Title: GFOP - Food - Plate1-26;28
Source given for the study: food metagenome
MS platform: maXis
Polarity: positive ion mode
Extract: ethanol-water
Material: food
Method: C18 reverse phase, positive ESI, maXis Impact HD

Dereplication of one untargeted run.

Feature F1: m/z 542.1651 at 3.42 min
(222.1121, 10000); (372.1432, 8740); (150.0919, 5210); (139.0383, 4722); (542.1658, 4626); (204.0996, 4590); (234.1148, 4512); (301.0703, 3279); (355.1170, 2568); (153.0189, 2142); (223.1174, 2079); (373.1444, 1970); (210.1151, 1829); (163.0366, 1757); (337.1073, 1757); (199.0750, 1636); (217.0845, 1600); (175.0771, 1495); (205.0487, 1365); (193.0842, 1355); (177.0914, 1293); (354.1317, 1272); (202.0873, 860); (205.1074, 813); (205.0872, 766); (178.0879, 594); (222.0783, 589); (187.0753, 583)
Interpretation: Ion C27H28NO11+, likely [M+H]+ of C27H27NO11; structure open. Likely class: Flavonoids.
Peak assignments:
  542.1658 precursor
  372.1432 C20H22NO6+
  355.1170 C20H19O6+
  354.1317 C20H20NO5+
  337.1073 C20H17O5+
  301.0703 C16H13O6+
  222.1121 C12H16NO3+
  217.0845 C13H13O3+
  205.0487 C11H9O4+
  199.0750 C13H11O2+
  193.0842 C11H13O3+
  187.0753 C12H11O2+
  139.0383 C7H7O3+
Structure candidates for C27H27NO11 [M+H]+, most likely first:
  O=C(OC1Cc2c(O)cc(O)c(C3CCCCN3)c2OC1c1cc(O)c(O)c(O)c1)c1cc(O)c(O)c(O)c1 (in silico) 13%
  O=C(OC1Cc2c(cc(O)c(C3CCCCN3)c2O)OC1c1cc(O)c(O)c(O)c1)c1cc(O)c(O)c(O)c1 (in silico) 4%
  not listed 83%

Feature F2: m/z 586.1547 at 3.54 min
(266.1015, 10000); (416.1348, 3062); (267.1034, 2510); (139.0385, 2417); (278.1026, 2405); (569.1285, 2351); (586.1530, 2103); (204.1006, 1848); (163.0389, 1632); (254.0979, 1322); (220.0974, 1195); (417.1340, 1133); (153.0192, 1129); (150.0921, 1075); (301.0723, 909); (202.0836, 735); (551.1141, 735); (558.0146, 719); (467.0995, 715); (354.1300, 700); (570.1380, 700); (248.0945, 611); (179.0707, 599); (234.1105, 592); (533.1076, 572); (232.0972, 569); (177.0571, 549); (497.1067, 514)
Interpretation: Composition C28H28NO13+; not identified further.
Peak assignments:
  586.1530 precursor
  569.1285 C28H25O13+ (NH3 lost)
  551.1141 C28H23O12+ (H2O + NH3 lost)
  533.1076 C28H21O11+ (2 H2O + NH3 lost)
  497.1067 C25H21O11+ (C3H7NO2 lost)
  266.1015 C13H16NO5+
  234.1105 C13H16NO3+
  204.1006 C12H14NO2+
  163.0389 C9H7O3+
  139.0385 C7H7O3+

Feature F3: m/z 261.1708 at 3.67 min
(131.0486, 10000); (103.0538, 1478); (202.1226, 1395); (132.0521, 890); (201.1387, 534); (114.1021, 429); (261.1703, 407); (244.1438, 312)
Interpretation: Ion C14H21N4O+, likely [M+H]+ of C14H20N4O; structure open. Likely class: Cinnamic acids and derivatives.
Peak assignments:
  261.1703 precursor
  202.1226 C13H16NO+ (CH5N3 lost)
  201.1387 C13H17N2+ (CH4N2O lost)
  131.0486 C9H7O+
  114.1021 C5H12N3+
  103.0538 C8H7+
Structure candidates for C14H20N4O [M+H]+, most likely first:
  N-[4-(diaminomethylideneamino)butyl]-3-phenylprop-2-enamide, N=C(N)NCCCCNC(=O)C=Cc1ccccc1 (in silico) 23%
  not listed 77%

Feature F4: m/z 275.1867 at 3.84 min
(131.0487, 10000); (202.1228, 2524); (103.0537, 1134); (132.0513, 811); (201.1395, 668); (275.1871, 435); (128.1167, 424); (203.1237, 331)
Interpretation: Ion C15H23N4O+, likely [M+H]+ of C15H22N4O; structure open. Likely class: Cinnamic acids and derivatives.
Peak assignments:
  275.1871 precursor
  202.1228 C13H16NO+ (C2H7N3 lost)
  131.0487 C9H7O+
  128.1167 C6H14N3+
  103.0537 C8H7+
Structure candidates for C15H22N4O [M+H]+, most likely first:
  CNC(=N)NCCCCNC(=O)C=Cc1ccccc1 (in silico) 19%
  not listed 81%

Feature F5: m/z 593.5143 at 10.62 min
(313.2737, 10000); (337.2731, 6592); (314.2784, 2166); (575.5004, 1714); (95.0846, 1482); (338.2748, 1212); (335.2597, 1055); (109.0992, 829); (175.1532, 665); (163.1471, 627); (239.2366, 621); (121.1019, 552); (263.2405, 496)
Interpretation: Ion C37H69O5+, likely [M+H]+ of C37H68O5; structure open. Likely class: Glycerolipids.
Peak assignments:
  575.5004 C37H67O4+ (H2O lost)
  337.2731 C21H37O3+
  313.2737 C19H37O3+
  239.2366 C16H31O+
  163.1471 C12H19+
  95.0846 C7H11+
